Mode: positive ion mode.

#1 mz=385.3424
72.0811 (91) <C4H10N+>
90.0914 (7) <C4H12NO+>
95.0856 (8) <C7H11+>
332.2951 (8) <C22H38NO+ (2 H2O + NH3 lost)>
349.1992 (11)
349.3213 (19) <C22H41N2O+ (2 H2O lost)>
350.3056 (26) <C22H40NO2+ (H2O + NH3 lost)>
367.3324 (18) <C22H43N2O2+ (H2O lost)>
368.3157 (9) <C22H42NO3+ (NH3 lost)>
385.3433 (100) <C22H45N2O3+ precursor>
Call: Ion C22H45N2O3+, likely [M+H]+ of C22H44N2O3; structure open. Estimated probability 0.93. Retention 4.3 min.

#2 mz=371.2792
67.0546 (50) <C5H7+>
69.0702 (69) <C5H9+>
81.0701 (92) <C6H9+>
83.0857 (42) <C6H11+>
93.0700 (44) <C7H9+>
95.0856 (100) <C7H11+>
109.1012 (64) <C8H13+>
121.1012 (46)
135.1168 (58)
325.2738 (40)
Call: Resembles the [M+H]+ spectrum of MG 18:1 (m/z 357.2999); the precursor differs by +O -H2. (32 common, 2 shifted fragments) So [M+H]+ of C21H38O5. Most simply CH2 oxidized to a carbonyl, position undetermined. The scaffold is a hypothesis. Retention 4.4 min.

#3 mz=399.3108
67.0546 (49) <C5H7+>
81.0701 (85) <C6H9+>
83.0857 (25) <C6H11+>
93.0700 (24) <C7H9+>
95.0856 (100) <C7H11+>
107.0856 (25) <C8H11+>
109.1013 (55) <C8H13+>
121.1012 (33)
363.2901 (25) <C23H39O3+ (2 H2O lost)>
381.3009 (24) <C23H41O4+ (H2O lost)>
Call: Ion formula C23H43O5+; adduct and structure open. Another ion of the same compound would help confirm this. Estimated probability 0.95. Retention 4.4 min.

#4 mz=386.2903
60.0449 (27) <C2H6NO+>
67.0546 (3) <C5H7+>
72.0811 (3)
81.0701 (5) <C6H9+>
88.0394 (12) <C3H6NO2+>
95.0856 (5) <C7H11+>
106.0499 (100) <C3H8NO3+>
109.1012 (3) <C8H13+>
350.2694 (6) <C21H36NO3+ (2 H2O lost)>
368.2810 (6)
Call: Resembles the [M+H]+ spectrum of 3-hydroxyhexadecanoyl serine (CCCCCCCCCCCCCC(O)CC(=O)NC(CO)C(=O)O, m/z 360.2744); the precursor differs by +C2H2. 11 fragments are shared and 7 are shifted. So [M+H]+ of C21H39NO5. Likely change: C2H2 more (two carbons and a double bond). Retention 4.4 min.

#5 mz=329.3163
69.0703 (5) <C5H9+>
72.0811 (71) <C4H10N+>
81.0701 (5) <C6H9+>
83.0857 (5) <C6H11+>
90.0914 (8)
95.0856 (6) <C7H11+>
294.2792 (100) <C19H36NO+ (H2O + NH3 lost)>
311.3057 (91) <C19H39N2O+ (H2O lost)>
312.2897 (19) <C19H38NO2+ (NH3 lost)>
329.3163 (64) <C19H41N2O2+ precursor>
Call: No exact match. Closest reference: 3-hydroxylauroyl putrescine, CCCCCCCCCC(O)CC(=O)NCCCCN ([M+H]+ 287.2693), shifted by +42.0470 (+C3H6). (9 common, 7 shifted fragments) So [M+H]+ of C19H40N2O2. Likely change: C3H6 more (longer chain). The formula is firmer than the structure. Retention 4.4 min.

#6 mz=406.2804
208.2062 (24) <C14H26N+>
220.2060 (19) <C15H26N+>
226.2167 (20) <C14H28NO+>
238.2165 (10) <C15H28NO+>
250.2168 (12)
340.2485 (44) <C19H34NO4+ (CH6O3 lost)>
352.2483 (36) <C20H34NO4+ (3 H2O lost)>
370.2589 (100) <C20H36NO5+ (2 H2O lost)>
388.2692 (39) <C20H38NO6+ (H2O lost)>
406.2810 (20) <C20H40NO7+ precursor>
Call: Ion C20H40NO7+, likely [M+H]+ of C20H39NO7; structure open. Estimated probability 0.92. Retention 4.5 min.
Chance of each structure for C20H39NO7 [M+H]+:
  CCCCCCCCCC=CC(O)C(CO)NCC1(O)OCC(O)C(O)C1O (in silico) 8%
  CCCCCCCCCCCC(O)C(C=O)NCC(=O)C(O)C(O)C(O)CO (in silico) 3%
  not listed 89%

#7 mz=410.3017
95.0604 (3) <C5H7N2+>
110.0713 (100) <C5H8N3+>
156.0768 (87) <C6H10N3O2+>
346.2854 (5)
364.2956 (3) <C21H38N3O2+ (CH2O2 lost)>
392.2907 (18) <C22H38N3O3+ (H2O lost)>
410.3014 (29) <C22H40N3O4+ precursor>
Call: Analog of C14:0 N-Acyl Histidine (CCCCCCCCCCCCCC(=O)NC(Cc1c[nH]cn1)C(=O)O); mass difference +44.0262, +C2H4O. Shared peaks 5, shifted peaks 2. Formula C22H39N3O4, [M+H]+. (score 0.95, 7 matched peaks). Retention 4.5 min.

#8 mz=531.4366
72.0811 (100) <C4H10N+>
81.0700 (8) <C6H9+>
89.1074 (9) <C4H13N2+>
93.0700 (6) <C7H9+>
95.0857 (10) <C7H11+>
121.1012 (7)
513.2830 (14)
513.4247 (11) <C29H57N2O5+ (H2O lost)>
514.4109 (8) <C29H56NO6+ (NH3 lost)>
531.4363 (88) <C29H59N2O6+ precursor>
Call: Best ion formula, uncertain: C29H59N2O6+. Another ion of the same compound would help confirm this. Estimated probability 0.61. Retention 4.5 min.

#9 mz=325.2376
67.0546 (46) <C5H7+>
69.0702 (23) <C5H9+>
81.0701 (85) <C6H9+>
83.0857 (25) <C6H11+>
95.0855 (100) <C7H11+>
109.1012 (69) <C8H13+>
121.1012 (33)
123.1168 (32) <C9H15+>
251.2006 (40)
325.2368 (25) <C19H33O4+ precursor>
Call: Level 3: related to MG 18:3, with -C2H4 (-28.0313 Da). 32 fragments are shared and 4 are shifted. That gives C19H32O4 ([M+H]+). Likely change: C2H4 fewer (chain two carbons shorter). The scaffold is a hypothesis. Retention 4.5 min.

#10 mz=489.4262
72.0811 (100) <C4H10N+>
81.0701 (8) <C6H9+>
89.1075 (8) <C4H13N2+>
90.0914 (6) <C4H12NO+>
95.0856 (8) <C7H11+>
362.3418 (18) <C24H44NO+>
380.3529 (7) <C24H46NO2+>
454.3892 (24) <C27H52NO4+ (H2O + NH3 lost)>
471.4160 (74) <C27H55N2O4+ (H2O lost)>
489.4262 (74) <C27H57N2O5+ precursor>
Call: Ion C27H57N2O5+, likely [M+H]+ of C27H56N2O5; structure open. Estimated probability 0.99. Retention 4.5 min.
Chance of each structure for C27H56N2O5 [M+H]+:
  NCCCCNC(=O)CCCCCCCCCCCCCCCCCC(O)COCC(O)CO (in silico) 11%
  NCCCCNC(=O)CC(O)CCCCCCCCCCCCCCCCCOCC(O)CO (in silico) 3%
  not listed 86%

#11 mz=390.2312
57.0704 (22) <C4H9+>
122.0270 (97) <C3H8NO2S+>
127.1117 (33) <C8H15O+>
141.0369 (10) <C7H9OS+>
155.1430 (24) <C10H19O+>
169.1223 (20) <C10H17O2+>
223.2057 (100) <C15H27O+>
251.2006 (13) <C16H27O2+>
269.2112 (13) <C16H29O3+>
283.1727 (9) <C16H27O2S+>
Call: Ion C19H36NO5S+, likely [M+H]+ of C19H35NO5S; structure open. Estimated probability 0.78. Retention 4.5 min.

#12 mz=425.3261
67.0546 (63) <C5H7+>
81.0701 (100) <C6H9+>
83.0857 (33) <C6H11+>
93.0699 (49) <C7H9+>
95.0856 (94) <C7H11+>
107.0856 (44) <C8H11+>
109.1012 (52) <C8H13+>
121.1012 (78)
135.1168 (67)
149.1325 (33) <C11H17+>
Call: Best formula C25H44O5 as [M+H]+; not identified further. Retention 4.6 min.

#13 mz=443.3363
67.0546 (51)
81.0701 (94) <C6H9+>
93.0699 (44) <C7H9+>
95.0856 (100) <C7H11+>
107.0855 (44) <C8H11+>
109.1012 (58) <C8H13+>
121.1012 (85)
135.1168 (69)
333.2790 (38) <C22H37O2+>
443.3369 (41) <C25H47O6+ precursor>
Call: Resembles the [M+H]+ spectrum of MG 18:2 (m/z 355.2843); the precursor differs by +C4H8O2. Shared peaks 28, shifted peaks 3. So [M+H]+ of C25H46O6. The scaffold is a hypothesis. Retention 4.6 min.

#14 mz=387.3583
72.0811 (100) <C4H10N+>
81.0701 (9) <C6H9+>
89.1074 (10) <C4H13N2+>
95.0855 (10) <C7H11+>
334.3104 (14) <C22H40NO+ (2 H2O + NH3 lost)>
351.3371 (21) <C22H43N2O+ (2 H2O lost)>
352.3212 (37) <C22H42NO2+ (H2O + NH3 lost)>
369.3479 (25) <C22H45N2O2+ (H2O lost)>
370.3315 (10) <C22H44NO3+ (NH3 lost)>
387.3582 (99) <C22H47N2O3+ precursor>
Call: Ion C22H47N2O3+, likely [M+H]+ of C22H46N2O3; structure open. Estimated probability 0.98. Retention 4.6 min.

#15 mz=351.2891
67.0546 (50) <C5H7+>
79.0545 (26) <C6H7+>
81.0701 (85) <C6H9+>
93.0699 (45) <C7H9+>
95.0856 (100) <C7H11+>
107.0856 (39) <C8H11+>
109.1012 (50) <C8H13+>
121.1012 (66)
135.1168 (54)
333.2789 (40) <C22H37O2+ (H2O lost)>
Call: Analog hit: FA 18:1;O2 | [M+H-H2O]+ | delta +54.0470 | +C4H6. 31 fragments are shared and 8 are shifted. That gives C22H39O3+. Treat the relationship as a lead only. Retention 4.7 min.

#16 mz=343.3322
72.0811 (82) <C4H10N+>
81.0701 (4) <C6H9+>
83.0857 (4) <C6H11+>
89.1075 (6) <C4H13N2+>
90.0914 (10)
97.1012 (4) <C7H13+>
308.2948 (100) <C20H38NO+ (H2O + NH3 lost)>
325.3214 (84) <C20H41N2O+ (H2O lost)>
326.3053 (24) <C20H40NO2+ (NH3 lost)>
343.3321 (72) <C20H43N2O2+ precursor>
Call: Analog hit: 3-hydroxylauroyl putrescine | CCCCCCCCCC(O)CC(=O)NCCCCN | [M+H]+ | delta +56.0626 | +C4H8. (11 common, 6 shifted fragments) That gives C20H42N2O2 ([M+H]+). Suggests C4H8 more (longer chain). The link is tentative. Retention 4.7 min.

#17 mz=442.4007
67.0545 (6) <C5H7+>
72.0811 (7) <C4H10N+>
81.0700 (11) <C6H9+>
95.0855 (10) <C7H11+>
100.0757 (94) <C5H10NO+>
109.1012 (6) <C8H13+>
146.0810 (8) <C6H12NO3+>
308.2946 (7) <C20H38NO+>
424.3893 (10) <C25H50N3O2+ (H2O lost)>
442.3999 (100) <C25H52N3O3+ precursor>
Call: Best ion formula, uncertain: C25H52N3O3+. Estimated probability 0.54. Retention 4.7 min.

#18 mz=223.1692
67.0546 (56) <C5H7+>
81.0700 (76) <C6H9+>
93.0699 (47) <C7H9+>
95.0855 (100) <C7H11+>
107.0855 (47) <C8H11+>
109.1011 (73) <C8H13+>
121.1011 (56)
163.1480 (54) <C12H19+ (C2H4O2 lost)>
187.1480 (28) <C14H19+ (2 H2O lost)>
223.1692 (54) <C14H23O2+ precursor>
Call: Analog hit: FA 20:3 | [M+H]+ | delta -84.0939 | -C6H12. (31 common, 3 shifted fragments) That gives C14H22O2 ([M+H]+). Suggests C6H12 fewer (shorter chain). The formula is firmer than the structure. Retention 4.7 min.

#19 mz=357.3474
67.0546 (16) <C5H7+>
69.0702 (11) <C5H9+>
81.0700 (28) <C6H9+>
86.0965 (100) <C5H12N+>
95.0855 (30) <C7H11+>
103.1229 (10) <C5H15N2+>
109.1012 (16) <C8H13+>
322.3104 (26) <C21H40NO+ (H2O + NH3 lost)>
339.3369 (82) <C21H43N2O+ (H2O lost)>
357.3474 (59) <C21H45N2O2+ precursor>
Call: Level 4: C21H44N2O2 | [M+H]+. Retention 4.8 min.

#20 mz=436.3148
95.0604 (4)
110.0713 (100) <C5H8N3+>
156.0767 (80) <C6H10N3O2+>
372.3006 (5) <C23H38N3O+ (CH2O2 + H2O lost)>
418.3062 (24) <C24H40N3O3+ (H2O lost)>
436.3170 (24) <C24H42N3O4+ precursor>
Call: Ion C24H42N3O4+, likely [M+H]+ of C24H41N3O4; structure open. Estimated probability 0.98. Retention 4.8 min.

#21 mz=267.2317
57.0703 (30) <C4H9+>
67.0545 (57) <C5H7+>
69.0702 (50) <C5H9+>
81.0700 (80) <C6H9+>
83.0856 (39) <C6H11+>
93.0699 (31) <C7H9+>
95.0855 (100) <C7H11+>
109.1011 (84) <C8H13+>
121.1012 (31)
231.2106 (34) <C17H27+ (2 H2O lost)>
Call: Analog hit: FA 18:1 | [M+H]+ | delta -16.0313 | -CH4. (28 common, 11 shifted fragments) That gives C17H30O2 ([M+H]+). Treat the relationship as a lead only. Retention 4.8 min.

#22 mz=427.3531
67.0546 (11) <C5H7+>
81.0700 (20) <C6H9+>
84.0809 (100) <C5H10N+>
95.0855 (23) <C7H11+>
109.1012 (11) <C8H13+>
129.1021 (68) <C6H13N2O+>
130.0862 (44) <C6H12NO2+>
147.1126 (26) <C6H15N2O2+>
409.3417 (37) <C24H45N2O3+ (H2O lost)>
427.3536 (32) <C24H47N2O4+ precursor>
Call: Ion C24H47N2O4+, likely [M+H]+ of C24H46N2O4; structure open. Estimated probability 0.97. Retention 4.8 min.

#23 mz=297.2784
67.0546 (41) <C5H7+>
69.0702 (36) <C5H9+>
81.0700 (85) <C6H9+>
83.0857 (35) <C6H11+>
95.0855 (100) <C7H11+>
109.1012 (61) <C8H13+>
121.1011 (34)
135.1167 (28)
279.2320 (38)
297.2793 (30) <C19H37O2+ precursor>
Call: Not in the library, but it fragments like FA 18:1 offset by +14.0157 = +CH2. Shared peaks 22, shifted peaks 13. Ion C19H37O2+, neutral C19H36O2. Probably one more CH2 (methylated form or homolog); the site is not known. Retention 4.8 min.

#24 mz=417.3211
67.0546 (35) <C5H7+>
81.0700 (74) <C6H9+>
83.0857 (28) <C6H11+>
95.0855 (100) <C7H11+>
109.1012 (73) <C8H13+>
121.1011 (31)
123.1168 (29) <C9H15+>
289.2524 (58)
307.2631 (91) <C20H35O2+>
381.3000 (61)
Call: Level 3: related to MG 16:1, with +C4H8O2 (+88.0524 Da). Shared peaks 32, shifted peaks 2. So [M+H]+ of C23H44O6. The link is tentative. Retention 4.8 min.

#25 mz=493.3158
81.0337 (20) <C5H5O+>
81.0700 (15) <C6H9+>
95.0856 (16) <C7H11+>
121.1012 (18)
139.0389 (23) <C7H7O3+>
395.2767 (38)
439.2840 (38) <C28H39O4+ (3 H2O lost)>
457.2943 (100) <C28H41O5+ (2 H2O lost)>
475.3040 (31) <C28H43O6+ (H2O lost)>
493.3156 (23) <C28H45O7+ precursor>
Call: Ion formula C28H45O7+; adduct and structure open. Estimated probability 0.96. Retention 4.9 min.

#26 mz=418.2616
57.0703 (19) <C4H9+>
67.0545 (17) <C5H7+>
81.0700 (27) <C6H9+>
95.0855 (24) <C7H11+>
109.1011 (26) <C8H13+>
122.0269 (100) <C3H8NO2S+>
123.1167 (17) <C9H15+>
151.0575 (22) <C9H11S+>
169.1221 (66) <C10H17O2+>
279.2317 (64) <C18H31O2+>
Call: Ion C21H40NO5S+, likely [M+H]+ of C21H39NO5S; structure open. Estimated probability 0.95. Retention 4.9 min.

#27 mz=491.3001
81.0336 (45) <C5H5O+>
81.0700 (21) <C6H9+>
93.0698 (17) <C7H9+>
95.0855 (23) <C7H11+>
121.1011 (25)
139.0389 (33) <C7H7O3+>
217.0860 (29) <C13H13O3+>
437.2683 (35) <C28H37O4+ (3 H2O lost)>
455.2790 (100) <C28H39O5+ (2 H2O lost)>
473.2894 (26) <C28H41O6+ (H2O lost)>
Call: Ion formula C28H43O7+; adduct and structure open. Estimated probability 0.99. Retention 4.9 min.

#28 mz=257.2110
57.0340 (37) <C3H5O+>
57.0704 (97) <C4H9+>
71.0858 (57) <C5H11+>
81.0700 (21) <C6H9+>
83.0856 (20) <C6H11+>
85.1013 (35) <C6H13+>
95.0855 (57) <C7H11+>
109.1012 (33) <C8H13+>
201.1847 (20) <C12H25O2+ (C3H4O lost)>
257.2111 (100) <C15H29O3+ precursor>
Call: Ion formula C15H29O3+; adduct and structure open. Estimated probability 1.00. Retention 4.9 min.

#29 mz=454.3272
95.0856 (3)
110.0713 (100) <C5H8N3+>
156.0768 (77) <C6H10N3O2+>
206.1902 (4)
224.2009 (12)
390.3109 (9) <C23H40N3O2+ (CH2O2 + H2O lost)>
436.3167 (34) <C24H42N3O4+ (H2O lost)>
454.3312 (16) <C24H44N3O5+ precursor>
Call: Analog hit: His-CDCA | CC(CCC(=O)NC(Cc1c[nH]cn1)C(=O)O)C1CCC2C3C(O)CC4CC(O)CCC4(C)C3CCC12C | [M+H]+ | delta -76.0313 | -C6H4. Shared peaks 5, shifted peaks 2. Formula C24H43N3O5, [M+H]+. The link is tentative. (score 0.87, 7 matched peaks). Retention 4.9 min.

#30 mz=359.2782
67.0545 (59) <C5H7+>
79.0544 (40) <C6H7+>
81.0700 (88) <C6H9+>
93.0698 (82) <C7H9+>
95.0854 (100) <C7H11+>
107.0854 (66) <C8H11+>
109.1012 (47) <C8H13+>
121.1011 (79)
135.1167 (75)
305.2475 (37) <C20H33O2+ (3 H2O lost)>
Call: Ion C20H39O5+, likely [M+H]+ of C20H38O5; structure open. Estimated probability 0.98. Retention 5.0 min.

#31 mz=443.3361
67.0545 (54)
81.0700 (95) <C6H9+>
93.0699 (54) <C7H9+>
95.0855 (100) <C7H11+>
109.1012 (64) <C8H13+>
121.1011 (80)
135.1167 (53)
315.2683 (41)
333.2785 (81) <C22H37O2+>
407.3152 (83)
Call: Level 3: related to MG 18:2, with +C4H8O2 (+88.0524 Da). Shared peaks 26, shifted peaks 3. Formula C25H46O6, [M+H]+. Treat the relationship as a lead only. Retention 5.0 min.

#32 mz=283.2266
69.0702 (81) <C5H9+>
81.0700 (85) <C6H9+>
83.0856 (56) <C6H11+>
93.0699 (72) <C7H9+>
95.0855 (87) <C7H11+>
97.1012 (69) <C7H13+>
107.0854 (63) <C8H11+>
113.0596 (100) <C6H9O2+>
121.1011 (73)
265.2161 (85) <C17H29O2+ (H2O lost)>
Call: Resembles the [M+H]+ spectrum of FA 18:2 (m/z 281.2475); the precursor differs by +O -CH2. 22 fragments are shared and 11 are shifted. Ion C17H31O3+, neutral C17H30O3. The formula is firmer than the structure. Retention 5.0 min.

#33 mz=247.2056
81.0700 (26) <C6H9+>
93.0699 (24) <C7H9+>
95.0855 (27) <C7H11+>
107.0854 (21) <C8H11+>
121.1011 (37)
131.0854 (20) <C10H11+>
133.1010 (20) <C10H13+>
135.1167 (25)
229.1950 (65) <C17H25+ (H2O lost)>
247.2056 (100) <C17H27O+ precursor>
Call: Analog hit: FA 18:3 | [M+H-H2O]+ | delta -14.0157 | -CH2. (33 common, 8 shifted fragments) That gives C17H27O+. Retention 5.0 min.

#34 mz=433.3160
81.0700 (97) <C6H9+>
95.0855 (100) <C7H11+>
107.0855 (49) <C8H11+>
109.1012 (49) <C8H13+>
121.1011 (81)
135.1168 (55)
305.2474 (89) <C20H33O2+>
323.2576 (56) <C20H35O3+>
379.2842 (58) <C23H39O4+ (3 H2O lost)>
397.2950 (73) <C23H41O5+ (2 H2O lost)>
Call: Ion C23H45O7+, likely [M+H]+ of C23H44O7; structure open. Estimated probability 0.85. Retention 5.1 min.

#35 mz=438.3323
95.0603 (3)
110.0712 (100) <C5H8N3+>
147.0439 (6) <C9H7O2+>
156.0767 (77) <C6H10N3O2+>
204.1018 (7) <C12H14NO2+>
374.3164 (5) <C23H40N3O+ (CH2O2 + H2O lost)>
420.3217 (30) <C24H42N3O3+ (H2O lost)>
438.3317 (16) <C24H44N3O4+ precursor>
Call: Ion C24H44N3O4+, likely [M+H]+ of C24H43N3O4; structure open. Estimated probability 0.99. Retention 5.1 min.

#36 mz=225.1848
55.0547 (41) <C4H7+>
69.0702 (63) <C5H9+>
81.0700 (55) <C6H9+>
83.0857 (48) <C6H11+>
95.0855 (74) <C7H11+>
97.1012 (56) <C7H13+>
109.1012 (66) <C8H13+>
133.1011 (51)
189.1637 (100) <C14H21+ (2 H2O lost)>
207.1743 (47) <C14H23O+ (H2O lost)>
Call: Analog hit: 12-Hydroxy lauric acid | O=C(O)CCCCCCCCCCCO | [M+H-H2O]+ | delta +26.0157 | +C2H2. 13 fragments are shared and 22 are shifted. That gives C14H25O2+. Reads as C2H2 more (two carbons and a double bond). The scaffold is a hypothesis. Retention 5.1 min.

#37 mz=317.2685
67.0546 (33) <C5H7+>
69.0702 (36) <C5H9+>
81.0700 (60) <C6H9+>
93.0698 (35) <C7H9+>
95.0855 (54) <C7H11+>
97.1012 (35) <C7H13+>
107.0857 (37) <C8H11+>
109.1012 (38) <C8H13+>
121.1011 (100)
135.1167 (67)
Call: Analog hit: MG 16:1 | [M+H]+ | delta -12.0000 | -C. (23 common, 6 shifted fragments) Formula C18H36O4, [M+H]+. Treat the relationship as a lead only. Retention 5.1 min.

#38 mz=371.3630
72.0810 (92) <C4H10N+>
81.0700 (6) <C6H9+>
83.0856 (5) <C6H11+>
89.1073 (6) <C4H13N2+>
90.0913 (11)
95.0855 (7) <C7H11+>
336.3259 (100) <C22H42NO+ (H2O + NH3 lost)>
353.3525 (85) <C22H45N2O+ (H2O lost)>
354.3365 (31) <C22H44NO2+ (NH3 lost)>
371.3630 (85) <C22H47N2O2+ precursor>
Call: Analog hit: 3-hydroxylauroyl putrescine | CCCCCCCCCC(O)CC(=O)NCCCCN | [M+H]+ | delta +84.0939 | +C6H12. (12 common, 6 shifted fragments) Likely C22H46N2O2, observed as [M+H]+. Most simply C6H12 more (longer chain), position undetermined. The scaffold is a hypothesis. Retention 5.2 min.

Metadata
Source given for the study: environmental samples
MS platform: Q Exactive
Sample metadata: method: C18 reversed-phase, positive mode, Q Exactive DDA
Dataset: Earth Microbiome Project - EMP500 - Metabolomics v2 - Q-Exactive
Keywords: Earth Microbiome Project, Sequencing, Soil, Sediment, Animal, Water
